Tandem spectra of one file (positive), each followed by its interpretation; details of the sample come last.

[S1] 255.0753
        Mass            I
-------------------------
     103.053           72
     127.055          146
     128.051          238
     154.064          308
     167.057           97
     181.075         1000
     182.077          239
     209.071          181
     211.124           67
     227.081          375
C14H11N2O3+; most likely C14H10N2O3 as [M+H]+. No structure assigned. Observed at 298 s.
Peaks:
  103.053 = C8H7+
  127.055 = C10H7+
  154.064 = C11H8N+
  181.075 = C12H9N2+
  209.071 = C13H9N2O+
  227.081 = C13H11N2O2+
Possible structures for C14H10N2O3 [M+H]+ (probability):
  11% O=C(O)C(=O)Cc1nccc2c1[nH]c1ccccc12 (in silico)
  89% not listed

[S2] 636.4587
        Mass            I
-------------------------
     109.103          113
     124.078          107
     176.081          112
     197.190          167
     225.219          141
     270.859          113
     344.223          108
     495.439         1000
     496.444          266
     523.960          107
Level 3: PE 28:0 | C33H66NO8P | [M+H]+. Sum composition; the individual chains are not resolved. Observed at 518 s.
Peaks:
  197.190 = C13H25O+
  225.219 = C15H29O+
  344.223 = C21H30NO3+
  495.439 = C31H59O4+

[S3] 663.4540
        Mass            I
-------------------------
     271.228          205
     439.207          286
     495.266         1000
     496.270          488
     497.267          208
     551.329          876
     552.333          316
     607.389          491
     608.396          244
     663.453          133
Tentative: Tris(2,4-di-tert-butylphenyl)phosphate (C42H63O4P, [M+H]+), CC(C)(C)c1ccc(OP(=O)(Oc2ccc(C(C)(C)C)cc2C(C)(C)C)Oc2ccc(C(C)(C)C)cc2C(C)(C)C)c(C(C)(C)C)c1, or a close isomer. Observed at 561 s.
Peaks:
  495.266 = C30H40O4P+
  551.329 = C34H48O4P+
  607.389 = C38H56O4P+
  663.453 = C42H64O4P+ precursor

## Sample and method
Source given for the study: Homo sapiens
Instrument: maXis
Preparation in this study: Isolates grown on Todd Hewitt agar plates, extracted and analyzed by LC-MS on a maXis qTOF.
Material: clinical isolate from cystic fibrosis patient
Medium: Todd Hewitt agar
Study: CF Strains Todd Hewitt Agar
